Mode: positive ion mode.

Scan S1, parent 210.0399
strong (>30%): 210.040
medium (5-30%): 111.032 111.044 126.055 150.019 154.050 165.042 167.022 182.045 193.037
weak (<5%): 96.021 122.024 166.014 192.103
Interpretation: The ion is C9H8NO5+. Elutes at 94 s.
Peak formulas, by exact mass: 210.040 = C9H8NO5+ precursor | 193.037 = C9H7NO4+• | 182.045 = C8H8NO4+ loss of CO | 167.022 = C7H5NO4+• | 166.014 = C7H4NO4+ loss of C2H4O | 165.042 = C8H7NO3+• | 154.050 = C7H8NO3+ loss of C2O2 | 150.019 = C7H4NO3+ loss of C2H4O2 | 126.055 = C6H8NO2+ loss of C3O3 | 122.024 = C6H4NO2+ loss of C3H4O3 | 111.044 = C6H7O2+ loss of C3HNO3 | 111.032 = C5H5NO2+•

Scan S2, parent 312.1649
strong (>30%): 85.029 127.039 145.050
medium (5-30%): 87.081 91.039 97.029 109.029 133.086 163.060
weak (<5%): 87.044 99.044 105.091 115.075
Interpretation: Likely formula C12H22O8 ([M+NH4]+, ion C12H26NO8+). Elutes at 95 s.
Peak formulas, by exact mass: 163.060 = C6H11O5+ | 145.050 = C6H9O4+ | 133.086 = C6H13O3+ | 127.039 = C6H7O3+ | 109.029 = C6H5O2+ | 99.044 = C5H7O2+ | 97.029 = C5H5O2+ | 91.039 = C3H7O3+ | 87.081 = C5H11O+ | 85.029 = C4H5O2+

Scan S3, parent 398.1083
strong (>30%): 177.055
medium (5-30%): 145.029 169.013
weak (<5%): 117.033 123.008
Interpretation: Likely formula C17H16O10 ([M+NH4]+, ion C17H20NO10+). Elutes at 114 s.
Peak formulas, by exact mass: 177.055 = C10H9O3+ | 169.013 = C7H5O5+ | 145.029 = C9H5O2+
Chance of each structure for C17H16O10 [M+NH4]+: COc1cc(C=CC(=O)OC2C(O)C=C(C(=O)O)OC2C(=O)O)ccc1O (in silico), p=16% | none of these, p=84%

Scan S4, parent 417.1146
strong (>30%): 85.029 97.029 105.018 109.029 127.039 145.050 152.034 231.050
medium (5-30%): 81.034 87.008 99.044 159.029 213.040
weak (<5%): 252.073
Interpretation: Likely formula C16H17NO11 ([M+NH4]+, ion C16H21N2O11+). Elutes at 102 s.
Peak formulas, by exact mass: 252.073 = C8H14NO8+ | 231.050 = C9H11O7+ | 213.040 = C9H9O6+ | 159.029 = C6H7O5+ | 152.034 = C7H6NO3+ | 145.050 = C6H9O4+ | 127.039 = C6H7O3+ | 109.029 = C6H5O2+ | 105.018 = C3H5O4+ | 99.044 = C5H7O2+ | 97.029 = C5H5O2+ | 87.008 = C3H3O3+ | 85.029 = C4H5O2+ | 81.034 = C5H5O+

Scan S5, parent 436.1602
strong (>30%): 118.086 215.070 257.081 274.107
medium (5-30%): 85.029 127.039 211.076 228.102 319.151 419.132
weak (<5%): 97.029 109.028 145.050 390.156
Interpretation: Likely formula C21H25NO9 ([M+H]+, ion C21H26NO9+). Elutes at 105 s.
Peak formulas, by exact mass: 419.132 = C21H23O9+ loss of NH3 | 274.107 = C15H16NO4+ | 257.081 = C15H13O4+ | 228.102 = C14H14NO2+ | 215.070 = C13H11O3+ | 211.076 = C14H11O2+ | 127.039 = C6H7O3+ | 118.086 = C5H12NO2+ | 97.029 = C5H5O2+ | 85.029 = C4H5O2+
Chance of each structure for C21H25NO9 [M+H]+: NC(Cc1ccc(Oc2ccc(OC3OC(CO)C(O)C(O)C3O)cc2)cc1)C(=O)O (in silico), p=15% | none of these, p=85%

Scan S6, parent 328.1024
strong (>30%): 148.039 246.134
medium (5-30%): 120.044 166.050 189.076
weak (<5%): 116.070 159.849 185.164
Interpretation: Likely formula C14H17NO8 ([M+H]+, ion C14H18NO8+). Elutes at 106 s.
Peak formulas, by exact mass: 189.076 = C8H13O5+ | 166.050 = C8H8NO3+ | 148.039 = C8H6NO2+ | 120.044 = C7H6NO+
Chance of each structure for C14H17NO8 [M+H]+: HBOA + O-Hex, O=C1Nc2ccccc2OC1OC1OC(CO)C(O)C(O)C1O, p=35% | O=C1Oc2ccccc2NC1OC1OC(CO)C(O)C(O)C1O, p=11% | none of these, p=54%

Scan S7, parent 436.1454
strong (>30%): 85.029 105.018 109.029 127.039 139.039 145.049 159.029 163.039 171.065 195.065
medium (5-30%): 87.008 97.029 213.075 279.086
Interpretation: Likely formula C17H22O12 ([M+NH4]+, ion C17H26NO12+). Likely class: Organooxygen compounds. Elutes at 92 s.
Peak formulas, by exact mass: 279.086 = C14H15O6+ | 213.075 = C10H13O5+ | 195.065 = C10H11O4+ | 171.065 = C8H11O4+ | 163.039 = C9H7O3+ | 159.029 = C6H7O5+ | 145.049 = C6H9O4+ | 139.039 = C7H7O3+ | 127.039 = C6H7O3+ | 109.029 = C6H5O2+ | 105.018 = C3H5O4+ | 97.029 = C5H5O2+ | 87.008 = C3H3O3+ | 85.029 = C4H5O2+
Chance of each structure for C17H22O12 [M+NH4]+: COc1cc(OC2OC(COC(=O)CC(=O)O)C(O)C(O)C2O)cc(OC)c1O (in silico), p=20% | none of these, p=80%

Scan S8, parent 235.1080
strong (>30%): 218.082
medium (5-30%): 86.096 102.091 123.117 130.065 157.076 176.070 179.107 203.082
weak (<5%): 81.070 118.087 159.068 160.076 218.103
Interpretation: The ion is C12H15N2O3+. Elutes at 103 s.
Peak formulas, by exact mass: 218.082 = C12H12NO3+ loss of NH3 | 203.082 = C11H11N2O2+ loss of CH4O | 179.107 = C11H15O2+ loss of CN2O | 176.070 = C10H10NO2+ loss of C2H5NO | 157.076 = C10H9N2+ loss of C2H6O3 | 130.065 = C9H8N+ | 123.117 = C9H15+

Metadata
Source: Zea mays
Mass spectrometer: Q-Exactive
Preparation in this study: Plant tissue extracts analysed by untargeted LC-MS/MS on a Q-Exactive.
Run details: treatment: uninoculated control; time: time point T4; material: root
Project: Corn Time Laps II
